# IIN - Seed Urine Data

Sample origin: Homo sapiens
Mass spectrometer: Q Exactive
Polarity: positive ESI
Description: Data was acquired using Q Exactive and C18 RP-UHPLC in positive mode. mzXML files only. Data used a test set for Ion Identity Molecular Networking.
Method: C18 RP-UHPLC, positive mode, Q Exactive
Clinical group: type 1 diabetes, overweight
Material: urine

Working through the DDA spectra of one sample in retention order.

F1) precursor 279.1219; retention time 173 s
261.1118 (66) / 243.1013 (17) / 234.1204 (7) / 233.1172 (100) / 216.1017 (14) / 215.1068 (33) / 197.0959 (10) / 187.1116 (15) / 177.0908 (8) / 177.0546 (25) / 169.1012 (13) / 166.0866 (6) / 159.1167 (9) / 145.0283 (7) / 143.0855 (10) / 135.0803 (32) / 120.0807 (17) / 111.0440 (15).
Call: Formula only (level 4): ion C15H19O5+; adduct uncertain.
Peak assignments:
- m/z 261.1118 C15H17O4+ (H2O lost)
- m/z 243.1013 C15H15O3+ (2 H2O lost)
- m/z 233.1172 C14H17O3+ (CH2O2 lost)
- m/z 215.1068 C14H15O2+ (CH2O2 + H2O lost)
- m/z 197.0959 C14H13O+ (CH6O4 lost)
- m/z 187.1116 C13H15O+ (C2H4O4 lost)
- m/z 177.0908 C11H13O2+
- m/z 177.0546 C10H9O3+
- m/z 169.1012 C13H13+
- m/z 159.1167 C12H15+
- m/z 145.0283 C9H5O2+
- m/z 143.0855 C11H11+
- m/z 135.0803 C9H11O+
- m/z 111.0440 C6H7O2+

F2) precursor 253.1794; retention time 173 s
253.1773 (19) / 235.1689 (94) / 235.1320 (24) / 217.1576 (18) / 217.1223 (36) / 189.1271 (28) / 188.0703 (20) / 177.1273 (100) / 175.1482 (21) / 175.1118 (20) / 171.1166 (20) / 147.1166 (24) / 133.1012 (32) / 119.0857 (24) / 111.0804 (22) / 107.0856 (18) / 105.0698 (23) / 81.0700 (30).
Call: C15H25O3+; most likely C15H24O3 as [M+H]+. No structure assigned. Confidence 0.95.
Peak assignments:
- m/z 253.1773 precursor
- m/z 235.1689 C15H23O2+ (H2O lost)
- m/z 217.1576 C15H21O+ (2 H2O lost)
- m/z 189.1271 C13H17O+ (C2H8O2 lost)
- m/z 177.1273 C12H17O+ (C3H8O2 lost)
- m/z 175.1482 C13H19+ (C2H6O3 lost)
- m/z 175.1118 C12H15O+ (C3H10O2 lost)
- m/z 171.1166 C13H15+ (C2H10O3 lost)
- m/z 147.1166 C11H15+
- m/z 133.1012 C10H13+
- m/z 119.0857 C9H11+
- m/z 111.0804 C7H11O+
- m/z 107.0856 C8H11+
- m/z 105.0698 C8H9+
- m/z 81.0700 C6H9+

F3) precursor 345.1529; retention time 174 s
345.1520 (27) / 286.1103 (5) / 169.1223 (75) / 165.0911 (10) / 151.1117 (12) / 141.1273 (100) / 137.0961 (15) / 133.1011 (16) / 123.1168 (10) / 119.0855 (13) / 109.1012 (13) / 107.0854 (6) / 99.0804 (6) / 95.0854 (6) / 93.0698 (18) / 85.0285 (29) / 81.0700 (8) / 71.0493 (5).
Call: The ion is C16H25O8+. Confidence 0.94.
Peak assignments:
- m/z 345.1520 precursor
- m/z 169.1223 C10H17O2+
- m/z 165.0911 C10H13O2+
- m/z 151.1117 C10H15O+
- m/z 141.1273 C9H17O+
- m/z 137.0961 C9H13O+
- m/z 133.1011 C10H13+
- m/z 123.1168 C9H15+
- m/z 119.0855 C9H11+
- m/z 109.1012 C8H13+
- m/z 107.0854 C8H11+
- m/z 99.0804 C6H11O+
- m/z 95.0854 C7H11+
- m/z 93.0698 C7H9+
- m/z 85.0285 C4H5O2+
- m/z 81.0700 C6H9+
- m/z 71.0493 C4H7O+

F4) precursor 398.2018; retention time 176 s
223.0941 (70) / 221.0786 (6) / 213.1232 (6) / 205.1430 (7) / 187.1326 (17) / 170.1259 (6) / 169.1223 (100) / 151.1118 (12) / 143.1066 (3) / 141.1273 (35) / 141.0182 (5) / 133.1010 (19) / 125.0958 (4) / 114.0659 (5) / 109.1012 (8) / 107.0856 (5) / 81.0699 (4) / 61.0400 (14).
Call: C16H32NO10+; most likely C16H28O10 as [M+NH4]+. No structure assigned. Confidence 0.97.
Peak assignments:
- m/z 205.1430 C10H21O4+
- m/z 187.1326 C10H19O3+
- m/z 169.1223 C10H17O2+
- m/z 151.1118 C10H15O+
- m/z 141.1273 C9H17O+
- m/z 141.0182 C6H5O4+
- m/z 133.1010 C10H13+
- m/z 125.0958 C8H13O+
- m/z 109.1012 C8H13+
- m/z 107.0856 C8H11+
- m/z 81.0699 C6H9+

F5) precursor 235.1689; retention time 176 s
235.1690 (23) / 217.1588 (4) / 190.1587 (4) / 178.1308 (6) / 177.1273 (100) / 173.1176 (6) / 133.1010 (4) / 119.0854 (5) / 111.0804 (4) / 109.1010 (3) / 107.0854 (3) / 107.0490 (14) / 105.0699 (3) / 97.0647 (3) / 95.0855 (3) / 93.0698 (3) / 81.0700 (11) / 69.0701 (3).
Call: The ion is C15H23O2+. Confidence 1.00.
Peak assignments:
- m/z 235.1690 precursor
- m/z 177.1273 C12H17O+ (C3H6O lost)
- m/z 119.0854 C9H11+
- m/z 107.0490 C7H7O+
- m/z 81.0700 C6H9+

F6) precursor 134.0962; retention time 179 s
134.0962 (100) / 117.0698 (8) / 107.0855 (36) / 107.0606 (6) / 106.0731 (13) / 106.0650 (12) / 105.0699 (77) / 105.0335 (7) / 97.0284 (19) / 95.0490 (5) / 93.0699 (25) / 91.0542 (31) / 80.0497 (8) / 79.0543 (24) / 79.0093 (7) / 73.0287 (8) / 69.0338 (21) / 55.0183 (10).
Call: The ion is C9H12N+. Confidence 0.99.
Peak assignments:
- m/z 134.0962 precursor
- m/z 117.0698 C9H9+ (NH3 lost)
- m/z 107.0855 C8H11+ (HCN lost)
- m/z 106.0650 C7H8N+ (C2H4 lost)
- m/z 105.0699 C8H9+ (CH3N lost)
- m/z 93.0699 C7H9+ (C2H3N lost)
- m/z 91.0542 C7H7+ (C2H5N lost)
- m/z 80.0497 C5H6N+ (C4H6 lost)
- m/z 79.0543 C6H7+ (C3H5N lost)

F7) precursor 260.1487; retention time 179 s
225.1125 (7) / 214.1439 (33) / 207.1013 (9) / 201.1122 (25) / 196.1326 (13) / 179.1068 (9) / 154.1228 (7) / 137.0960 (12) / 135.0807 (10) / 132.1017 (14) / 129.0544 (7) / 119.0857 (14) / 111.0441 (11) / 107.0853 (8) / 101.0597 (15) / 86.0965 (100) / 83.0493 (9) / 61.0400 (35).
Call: C12H22NO5+; most likely C12H21NO5 as [M+H]+. No structure assigned. Confidence 0.97.
Chance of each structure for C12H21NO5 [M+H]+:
- 6-[(1-carboxy-3-methylbutyl)amino]-6-oxohexanoic acid, CC(C)CC(NC(=O)CCCCC(=O)O)C(=O)O (in silico), p=0.05
- CCC(C)C(NC(=O)CCCCC(=O)O)C(=O)O (in silico), p=0.05
- not listed, p=0.90
Peak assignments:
- m/z 225.1125 C12H17O4+ (H2O + NH3 lost)
- m/z 214.1439 C11H20NO3+ (CH2O2 lost)
- m/z 207.1013 C12H15O3+ (2 H2O + NH3 lost)
- m/z 201.1122 C10H17O4+ (C2H5NO lost)
- m/z 196.1326 C11H18NO2+ (CH2O2 + H2O lost)
- m/z 179.1068 C11H15O2+ (CH7NO3 lost)
- m/z 154.1228 C9H16NO+
- m/z 137.0960 C9H13O+
- m/z 135.0807 C9H11O+
- m/z 132.1017 C6H14NO2+
- m/z 129.0544 C6H9O3+
- m/z 119.0857 C9H11+
- m/z 111.0441 C6H7O2+
- m/z 107.0853 C8H11+
- m/z 101.0597 C5H9O2+
- m/z 86.0965 C5H12N+
- m/z 83.0493 C5H7O+

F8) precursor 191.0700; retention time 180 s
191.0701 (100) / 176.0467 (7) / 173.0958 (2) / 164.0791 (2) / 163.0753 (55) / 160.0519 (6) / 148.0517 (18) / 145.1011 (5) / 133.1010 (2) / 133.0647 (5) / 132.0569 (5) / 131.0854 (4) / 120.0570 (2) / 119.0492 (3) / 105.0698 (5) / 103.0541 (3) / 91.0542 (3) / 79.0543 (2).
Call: The ion is C11H11O3+. Confidence 1.00.
Peak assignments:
- m/z 191.0701 precursor
- m/z 176.0467 C10H8O3+•
- m/z 163.0753 C10H11O2+ (CO lost)
- m/z 160.0519 C10H8O2+•
- m/z 148.0517 C9H8O2+•
- m/z 133.0647 C9H9O+ (C2H2O2 lost)
- m/z 119.0492 C8H7O+ (C3H4O2 lost)
- m/z 105.0698 C8H9+ (C3H2O3 lost)
- m/z 103.0541 C8H7+ (C3H4O3 lost)
- m/z 91.0542 C7H7+

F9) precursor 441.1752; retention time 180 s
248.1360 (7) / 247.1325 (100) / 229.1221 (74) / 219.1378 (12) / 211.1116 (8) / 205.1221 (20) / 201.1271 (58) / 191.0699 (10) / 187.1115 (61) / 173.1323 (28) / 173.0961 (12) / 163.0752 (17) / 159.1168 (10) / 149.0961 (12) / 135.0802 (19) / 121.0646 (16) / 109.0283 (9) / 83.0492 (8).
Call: C21H29O10+; most likely C21H28O10 as [M+H]+. No structure assigned. Confidence 0.98.
Peak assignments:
- m/z 247.1325 C15H19O3+
- m/z 229.1221 C15H17O2+
- m/z 219.1378 C14H19O2+
- m/z 211.1116 C15H15O+
- m/z 205.1221 C13H17O2+
- m/z 201.1271 C14H17O+
- m/z 191.0699 C11H11O3+
- m/z 187.1115 C13H15O+
- m/z 173.1323 C13H17+
- m/z 173.0961 C12H13O+
- m/z 163.0752 C10H11O2+
- m/z 159.1168 C12H15+
- m/z 149.0961 C10H13O+
- m/z 135.0802 C9H11O+
- m/z 121.0646 C8H9O+
- m/z 109.0283 C6H5O2+
- m/z 83.0492 C5H7O+

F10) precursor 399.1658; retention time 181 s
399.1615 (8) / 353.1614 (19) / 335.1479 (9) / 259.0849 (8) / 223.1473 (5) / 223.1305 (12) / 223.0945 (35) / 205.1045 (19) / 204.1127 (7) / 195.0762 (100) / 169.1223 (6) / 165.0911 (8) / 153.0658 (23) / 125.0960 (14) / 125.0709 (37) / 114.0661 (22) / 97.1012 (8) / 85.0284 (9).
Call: C20H23N4O5+; most likely C20H22N4O5 as [M+H]+. No structure assigned. Class: Carboxylic acids and derivatives. Confidence 0.96.
Chance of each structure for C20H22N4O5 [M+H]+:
- O=C(CC1NC(=O)C2CCCN2C1=O)NC(Cc1c[nH]c2ccccc12)C(=O)O (in silico), p=0.21
- not listed, p=0.79
Peak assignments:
- m/z 399.1615 precursor
- m/z 353.1614 C19H21N4O3+ (CH2O2 lost)
- m/z 223.1473 C17H19+
- m/z 223.1305 C11H17N3O2+•
- m/z 223.0945 C10H13N3O3+•
- m/z 204.1127 C11H14N3O+
- m/z 195.0762 C9H11N2O3+
- m/z 169.1223 C10H17O2+
- m/z 165.0911 C10H13O2+
- m/z 153.0658 C7H9N2O2+
- m/z 125.0960 C8H13O+
- m/z 125.0709 C6H9N2O+
- m/z 114.0661 C4H8N3O+
- m/z 97.1012 C7H13+
- m/z 85.0284 C4H5O2+

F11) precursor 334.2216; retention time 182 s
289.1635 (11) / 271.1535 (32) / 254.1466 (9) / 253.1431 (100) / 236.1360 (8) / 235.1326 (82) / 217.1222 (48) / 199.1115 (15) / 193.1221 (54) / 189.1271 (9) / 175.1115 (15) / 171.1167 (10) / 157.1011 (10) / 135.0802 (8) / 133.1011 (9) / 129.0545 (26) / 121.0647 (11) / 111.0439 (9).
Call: C16H32NO6+; most likely C16H28O6 as [M+NH4]+. No structure assigned. Confidence 0.94.
Peak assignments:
- m/z 289.1635 C14H25O6+ (C2H7N lost)
- m/z 271.1535 C14H23O5+ (C2H9NO lost)
- m/z 253.1431 C14H21O4+ (C2H11NO2 lost)
- m/z 235.1326 C14H19O3+ (C2H13NO3 lost)
- m/z 217.1222 C14H17O2+
- m/z 189.1271 C13H17O+
- m/z 175.1115 C12H15O+
- m/z 171.1167 C13H15+
- m/z 157.1011 C12H13+
- m/z 135.0802 C9H11O+
- m/z 133.1011 C10H13+
- m/z 129.0545 C6H9O3+
- m/z 121.0647 C8H9O+
- m/z 111.0439 C6H7O2+

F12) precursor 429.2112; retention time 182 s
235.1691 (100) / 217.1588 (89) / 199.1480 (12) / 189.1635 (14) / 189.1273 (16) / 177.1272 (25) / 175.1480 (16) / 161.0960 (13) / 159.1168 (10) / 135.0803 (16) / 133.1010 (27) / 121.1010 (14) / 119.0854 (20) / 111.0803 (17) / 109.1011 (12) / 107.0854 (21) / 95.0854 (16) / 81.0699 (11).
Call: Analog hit: Dictamnoside D | CC(C)(O)C1CCC2(CO)C(O)CCC(C)(O)C2C1OC1OC(CO)C(O)C(O)C1O | [M+H-H2O]+ | delta -4.0313 | -H4. 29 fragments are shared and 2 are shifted. That gives C21H33O9+. The formula is firmer than the structure.
Peak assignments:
- m/z 235.1691 C15H23O2+
- m/z 217.1588 C15H21O+
- m/z 199.1480 C15H19+
- m/z 189.1635 C14H21+
- m/z 189.1273 C13H17O+
- m/z 177.1272 C12H17O+
- m/z 175.1480 C13H19+
- m/z 161.0960 C11H13O+
- m/z 159.1168 C12H15+
- m/z 135.0803 C9H11O+
- m/z 133.1010 C10H13+
- m/z 121.1010 C9H13+
- m/z 119.0854 C9H11+
- m/z 109.1011 C8H13+
- m/z 107.0854 C8H11+
- m/z 95.0854 C7H11+
- m/z 81.0699 C6H9+
